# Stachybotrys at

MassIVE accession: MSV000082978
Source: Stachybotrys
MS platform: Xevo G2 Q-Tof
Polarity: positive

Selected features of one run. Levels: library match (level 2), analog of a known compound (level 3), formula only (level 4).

Spectrum(Id="F1", Precursor=333.1360, Charge="1+", RtSec=462, moz=np.array([91.0531, 93.0325, 95.0118, 95.0485, 110.0361, 121.0292, 121.0645, 136.0514, 138.0304, 151.0382, 164.0462, 166.0251, 179.0698, 180.0729, 181.0493, 182.0530, 184.0361]), y=np.array([2, 3, 3, 3, 2, 4, 4, 19, 11, 2, 7, 10, 100, 13, 94, 9, 3]), annotation=["", "C6H5O+", "", "C6H7O+", "", "C7H5O2+", "", "", "C7H6O3+•", "C8H7O3+", "", "", "C10H11O3+", "", "C9H9O4+", "", ""])
Call: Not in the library, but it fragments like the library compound (COc1cc(O)c(C(=O)C=Cc2ccco2)c(OC)c1) offset by +58.0419 = +C3H6O. (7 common, 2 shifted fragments) So [M+H]+ of C18H20O6. Treat the relationship as a lead only.

Spectrum(Id="F2", Precursor=265.2183, Charge="1+", RtSec=475, moz=np.array([67.0540, 79.0537, 81.0692, 91.0539, 93.0693, 95.0851, 105.0445, 105.0695, 107.0852, 109.1007, 119.0858, 121.1007, 133.1013, 135.1165, 137.0955, 145.1004, 147.1164, 189.1627]), y=np.array([63, 61, 74, 85, 77, 73, 28, 80, 64, 58, 67, 53, 84, 36, 28, 30, 54, 100]), annotation=["C5H7+", "C6H7+", "C6H9+", "C7H7+", "C7H9+", "C7H11+", "", "C8H9+", "C8H11+", "C8H13+", "C9H11+", "C9H13+", "C10H13+", "C10H15+", "C9H13O+", "C11H13+", "C11H15+", "C14H21+ (C3H8O2 lost)"])
Call: The ion is C17H29O2+.

Spectrum(Id="F3", Precursor=247.2080, Charge="1+", RtSec=476, moz=np.array([67.0538, 79.0540, 81.0691, 91.0533, 93.0703, 95.0486, 95.0850, 105.0689, 107.0853, 109.1000, 119.0854, 121.1002, 133.0995, 135.1168, 147.1160, 189.1632, 229.1933, 247.2056]), y=np.array([79, 64, 71, 92, 70, 37, 74, 64, 66, 73, 79, 84, 64, 63, 81, 100, 66, 67]), annotation=["C5H7+", "C6H7+", "C6H9+", "C7H7+", "C7H9+", "C6H7O+", "C7H11+", "C8H9+", "C8H11+", "C8H13+", "C9H11+", "C9H13+", "", "C10H15+", "C11H15+", "C14H21+ (C3H6O lost)", "C17H25+ (H2O lost)", "C17H27O+ (precursor)"])
Call: The ion is C17H27O+.

Spectrum(Id="F4", Precursor=265.2189, Charge="1+", RtSec=478, moz=np.array([67.0538, 79.0536, 81.0697, 91.0538, 93.0697, 95.0852, 105.0694, 107.0854, 109.1009, 119.0849, 121.1009, 131.0848, 133.1007, 135.1165, 137.0962, 145.1009, 147.1164, 189.1631]), y=np.array([64, 39, 54, 100, 50, 66, 62, 49, 41, 64, 46, 25, 64, 41, 31, 25, 39, 80]), annotation=["C5H7+", "C6H7+", "C6H9+", "C7H7+", "C7H9+", "C7H11+", "C8H9+", "C8H11+", "C8H13+", "C9H11+", "C9H13+", "C10H11+", "C10H13+", "C10H15+", "C9H13O+", "C11H13+", "C11H15+", "C14H21+ (C3H8O2 lost)"])
Call: The ion is C17H29O2+.

Spectrum(Id="F5", Precursor=189.1656, Charge="1+", RtSec=479, moz=np.array([79.0549, 81.0689, 91.0533, 93.0685, 95.0854, 105.0439, 105.0694, 107.0846, 115.0537, 117.0697, 119.0848, 121.1010, 131.0842, 133.1003, 134.1032, 147.1163, 149.9403, 189.1627]), y=np.array([48, 26, 83, 34, 57, 58, 40, 78, 39, 28, 88, 41, 19, 82, 19, 56, 20, 100]), annotation=["C6H7+", "C6H9+", "C7H7+ (C7H14 lost)", "", "C7H11+ (C7H10 lost)", "", "C8H9+ (C6H12 lost)", "C8H11+ (C6H10 lost)", "", "C9H9+ (C5H12 lost)", "C9H11+ (C5H10 lost)", "C9H13+ (C5H8 lost)", "C10H11+ (C4H10 lost)", "C10H13+ (C4H8 lost)", "", "C11H15+ (C3H6 lost)", "", "C14H21+ (precursor)"])
Call: The ion is C14H21+.

Spectrum(Id="F6", Precursor=224.2032, Charge="1+", RtSec=481, moz=np.array([55.0541, 57.0684, 69.0694, 72.9369, 95.0487, 97.0517, 97.0993, 97.9681, 108.0803, 109.0648, 109.1011, 112.0749, 126.0914, 137.0950, 154.1213, 159.9693, 189.1643, 224.2003]), y=np.array([9, 10, 9, 9, 13, 8, 15, 16, 12, 14, 12, 100, 30, 9, 11, 15, 9, 57]), annotation=["C4H7+", "", "C5H9+", "", "C6H7O+", "", "", "", "C7H10N+", "C7H9O+", "C8H13+", "C6H10NO+", "C7H12NO+ (C7H14 lost)", "C9H13O+ (C5H13N lost)", "C9H16NO+ (C5H10 lost)", "", "C14H21+ (H2O + NH3 lost)", "C14H26NO+ (precursor)"])
Call: Likely formula C14H25NO ([M+H]+, ion C14H26NO+).

Spectrum(Id="F7", Precursor=263.2028, Charge="1+", RtSec=490, moz=np.array([67.0538, 79.0542, 81.0694, 91.0537, 93.0687, 95.0848, 105.0691, 107.0849, 109.1013, 119.0851, 121.1005, 133.1009, 135.1165, 145.1018, 147.1154, 159.1175, 187.1481, 189.1633]), y=np.array([47, 28, 62, 70, 39, 66, 100, 34, 53, 74, 41, 62, 38, 49, 46, 37, 41, 56]), annotation=["C5H7+", "C6H7+", "C6H9+", "C7H7+", "C7H9+", "C7H11+", "C8H9+", "C8H11+", "C8H13+", "C9H11+", "C9H13+", "C10H13+", "C10H15+", "C11H13+", "C11H15+", "C12H15+", "C14H19+ (C3H8O2 lost)", "C14H21+ (C3H6O2 lost)"])
Call: The ion is C17H27O2+.

Spectrum(Id="F8", Precursor=367.0974, Charge="1+", RtSec=491, moz=np.array([91.0540, 121.0651, 136.0515, 137.0548, 164.0455, 171.9931, 179.0698, 180.0730, 199.9855, 215.0104, 216.0122, 217.0078, 217.9960]), y=np.array([3, 3, 13, 2, 4, 5, 100, 9, 5, 31, 5, 8, 4]), annotation=["", "", "C8H8O2+•", "", "", "", "C10H11O3+", "", "", "C9H8ClO4+", "", "", ""])
Call: Likely formula C18H19ClO6 ([M+H]+, ion C18H20ClO6+). Likely class: Benzene and substituted derivatives.
Structure candidates for C18H19ClO6 [M+H]+, most likely first: COc1cc(C)c(C(=O)c2c(OC)cc(OC)c(Cl)c2O)c(OC)c1 (in silico): 0.13 | not listed: 0.87

Spectrum(Id="F9", Precursor=398.2365, Charge="1+", RtSec=494, moz=np.array([78.0345, 81.0697, 91.0541, 93.0677, 105.0717, 107.0875, 124.0387, 135.0027, 152.0554, 187.1105, 190.0460, 201.1658, 202.0865, 229.1967, 313.0605, 327.1529, 356.1882, 359.0831]), y=np.array([4, 8, 8, 6, 7, 7, 100, 4, 7, 5, 4, 7, 7, 5, 5, 4, 5, 5]), annotation=["", "C6H9+", "C7H7+", "", "", "", "C6H6NO2+", "", "", "C13H15O+", "", "", "C12H12NO2+", "", "", "", "", ""])
Call: The ion is C24H32NO4+.

Spectrum(Id="F10", Precursor=263.2034, Charge="1+", RtSec=497, moz=np.array([67.0537, 71.0487, 79.0531, 81.0692, 91.0535, 93.0697, 95.0857, 105.0697, 107.0857, 109.1016, 111.0797, 119.0850, 121.1009, 133.1002, 137.0964, 159.1173, 187.1470, 189.1647]), y=np.array([37, 42, 57, 63, 72, 64, 57, 100, 43, 34, 30, 55, 59, 65, 30, 46, 34, 35]), annotation=["C5H7+", "C4H7O+", "C6H7+", "C6H9+", "C7H7+", "C7H9+", "C7H11+", "C8H9+", "C8H11+", "C8H13+", "C7H11O+", "C9H11+", "C9H13+", "C10H13+", "C9H13O+", "C12H15+", "C14H19+ (C3H8O2 lost)", "C14H21+ (C3H6O2 lost)"])
Call: The ion is C17H27O2+.

Spectrum(Id="F11", Precursor=279.2350, Charge="1+", RtSec=516, moz=np.array([57.0703, 67.0536, 69.0694, 81.0697, 95.0850, 105.0691, 109.0999, 119.0885, 123.1142, 131.0843, 133.0985, 145.0998, 149.0224, 161.0932, 173.0485, 173.1322, 201.0453, 223.1706]), y=np.array([19, 100, 16, 93, 30, 16, 52, 17, 17, 16, 16, 16, 53, 21, 25, 26, 29, 18]), annotation=["C4H9+", "C5H7+", "C5H9+", "C6H9+", "C7H11+", "C8H9+", "C8H13+", "", "", "C10H11+", "", "C11H13+", "", "", "", "", "", ""])
Call: The ion is C18H31O2+.

Spectrum(Id="F12", Precursor=224.2028, Charge="1+", RtSec=523, moz=np.array([55.0538, 57.0705, 67.0530, 81.0707, 84.0819, 91.0540, 95.0492, 96.0432, 97.1006, 109.0637, 109.1013, 111.0798, 112.0754, 113.0778, 123.1179, 126.0913, 155.9738, 224.1995]), y=np.array([8, 10, 14, 8, 10, 9, 22, 10, 14, 12, 20, 8, 100, 11, 9, 20, 8, 27]), annotation=["C4H7+", "C4H9+", "C5H7+", "C6H9+", "", "C7H7+", "C6H7O+", "C5H6NO+", "C7H13+", "C7H9O+", "C8H13+", "C7H11O+", "C6H10NO+", "", "", "C7H12NO+ (C7H14 lost)", "", "C14H26NO+ (precursor)"])
Call: The ion is C14H26NO+.

Spectrum(Id="F13", Precursor=224.2030, Charge="1+", RtSec=526, moz=np.array([55.0545, 67.0540, 84.0797, 93.0692, 94.0641, 95.0488, 95.0850, 97.1008, 105.0454, 108.0802, 109.0644, 109.1013, 112.0754, 113.0788, 126.0918, 137.0956, 154.1228, 224.2000]), y=np.array([8, 8, 13, 7, 10, 23, 8, 9, 7, 8, 16, 21, 100, 9, 21, 9, 7, 18]), annotation=["C4H7+", "C5H7+", "C5H10N+", "C7H9+", "C6H8N+", "C6H7O+", "C7H11+", "C7H13+", "", "C7H10N+", "C7H9O+", "C8H13+", "C6H10NO+", "", "C7H12NO+ (C7H14 lost)", "C9H13O+ (C5H13N lost)", "C9H16NO+ (C5H10 lost)", "C14H26NO+ (precursor)"])
Call: Likely formula C14H25NO ([M+H]+, ion C14H26NO+).

Spectrum(Id="F14", Precursor=275.2029, Charge="1+", RtSec=526, moz=np.array([67.0538, 81.0696, 91.0531, 95.0845, 105.0691, 115.0540, 116.0620, 117.0695, 119.0859, 131.0842, 133.1017, 145.1000, 159.1160, 173.1352, 215.1796, 229.1941, 257.1898, 275.2007]), y=np.array([24, 24, 77, 22, 44, 26, 20, 36, 34, 92, 31, 54, 44, 24, 46, 100, 54, 27]), annotation=["C5H7+", "C6H9+", "C7H7+", "C7H11+", "C8H9+", "C9H7+", "C9H8+•", "C9H9+", "C9H11+", "C10H11+", "C10H13+", "C11H13+", "C12H15+", "", "C16H23+ (C2H4O2 lost)", "C17H25+ (CH2O2 lost)", "C18H25O+ (H2O lost)", "C18H27O2+ (precursor)"])
Call: The ion is C18H27O2+.

Spectrum(Id="F15", Precursor=293.2131, Charge="1+", RtSec=527, moz=np.array([55.0540, 79.0541, 91.0542, 93.0689, 105.0464, 105.0697, 107.0848, 115.0541, 116.0615, 117.0703, 121.0620, 121.1004, 131.0843, 145.0990, 149.0228, 149.0578, 229.1978, 275.2033]), y=np.array([46, 90, 100, 45, 37, 56, 36, 74, 41, 71, 65, 44, 69, 51, 56, 48, 62, 46]), annotation=["C4H7+", "C6H7+", "C7H7+", "C7H9+", "", "C8H9+", "C8H11+", "C9H7+", "C9H8+•", "C9H9+", "", "C9H13+", "C10H11+", "", "", "", "", ""])
Call: The ion is C18H29O3+.

Spectrum(Id="F16", Precursor=307.1930, Charge="1+", RtSec=590, moz=np.array([65.0382, 71.0854, 121.0285, 149.0227, 150.0259, 167.0330]), y=np.array([2, 17, 12, 100, 10, 2]), annotation=["", "C5H11+", "C7H5O2+", "C8H5O3+", "", ""])
Call: Likely formula C18H26O4 ([M+H]+, ion C18H27O4+). Likely class: Benzene and substituted derivatives.
Structure candidates for C18H26O4 [M+H]+, most likely first: Dipentyl phthalate, CCCCCOC(=O)c1ccccc1C(=O)OCCCCC: 0.29 | not listed: 0.71

Spectrum(Id="F17", Precursor=333.2455, Charge="1+", RtSec=602, moz=np.array([69.0695, 91.0537, 93.0692, 95.0851, 105.0688, 107.0853, 119.0860, 121.1010, 125.1324, 135.1164, 149.1324, 163.1483, 191.1064, 219.2100, 231.1394, 245.1527, 315.2321, 316.2354]), y=np.array([60, 15, 43, 21, 14, 42, 20, 21, 24, 18, 100, 19, 26, 36, 16, 23, 40, 14]), annotation=["C5H9+", "C7H7+", "C7H9+", "C7H11+", "C8H9+", "C8H11+", "C9H11+", "C9H13+", "C9H17+", "C10H15+", "C11H17+", "C12H19+", "C12H15O2+", "C16H27+", "", "C16H21O2+ (C5H12O lost)", "C21H31O2+ (H2O lost)", ""])
Call: The ion is C21H33O3+.
Structure candidates for C21H32O3 [M+H]+, most likely first: Demethylincisterol A3, CC(C)C(C)C=CC(C)C1CCC2C3=CC(=O)OC3(O)CCC21C: 0.38 | Fusariumin C, CCC(C)C(C)C=CC(C)C1CCC2=C(C(=O)O)C(=O)CCC21C: 0.06 | not listed: 0.56

Spectrum(Id="F18", Precursor=249.2238, Charge="1+", RtSec=618, moz=np.array([67.0535, 79.0538, 81.0691, 91.0531, 93.0695, 95.0496, 95.0849, 105.0692, 109.1019, 121.1031, 122.1047, 123.1160, 135.1169, 137.1318, 147.1188, 189.1629, 205.1933, 231.2126]), y=np.array([49, 100, 64, 50, 88, 36, 45, 33, 61, 51, 50, 49, 55, 59, 29, 48, 51, 47]), annotation=["C5H7+", "C6H7+", "C6H9+", "C7H7+", "C7H9+", "C6H7O+", "C7H11+", "C8H9+", "C8H13+", "", "", "C9H15+", "C10H15+", "C10H17+", "", "C14H21+ (C3H8O lost)", "C15H25+ (C2H4O lost)", ""])
Call: The ion is C17H29O+.

Spectrum(Id="F19", Precursor=411.3298, Charge="1+", RtSec=637, moz=np.array([57.0695, 69.0697, 83.0857, 125.1329, 133.1004, 157.1007, 159.1167, 249.1645, 251.1783, 267.1703, 269.1928, 369.2384, 375.3037, 376.3066, 391.2981, 393.3126, 394.3208, 409.3060]), y=np.array([11, 41, 12, 22, 18, 26, 13, 15, 12, 12, 12, 15, 100, 21, 16, 28, 16, 11]), annotation=["C4H9+", "C5H9+", "C6H11+", "C9H17+", "C10H13+", "C12H13+", "C12H15+", "", "C19H23+", "", "", "", "C28H39+ (2 H2O lost)", "", "", "C28H41O+ (H2O lost)", "C28H42O+•", ""])
Call: The ion is C28H43O2+.

Spectrum(Id="F20", Precursor=338.3443, Charge="1+", RtSec=638, moz=np.array([55.0542, 69.0694, 71.0855, 83.0848, 97.0655, 97.1001, 109.1013, 111.1164, 114.0911, 121.1009, 123.1172, 128.1068, 135.1170, 149.1320, 303.3042, 321.3145, 322.3196, 338.3402]), y=np.array([29, 36, 22, 40, 17, 25, 20, 30, 21, 23, 20, 24, 18, 18, 26, 30, 19, 100]), annotation=["C4H7+", "C5H9+", "C5H11+", "C6H11+", "C6H9O+", "C7H13+", "C8H13+", "C8H15+", "C6H12NO+", "C9H13+", "C9H15+", "C7H14NO+", "C10H15+", "C11H17+", "C22H39+ (H2O + NH3 lost)", "C22H41O+ (NH3 lost)", "", "C22H44NO+ (precursor)"])
Call: C22H43NO, seen as [M+H]+: FA 22:1 amide. (fatty acid amide)
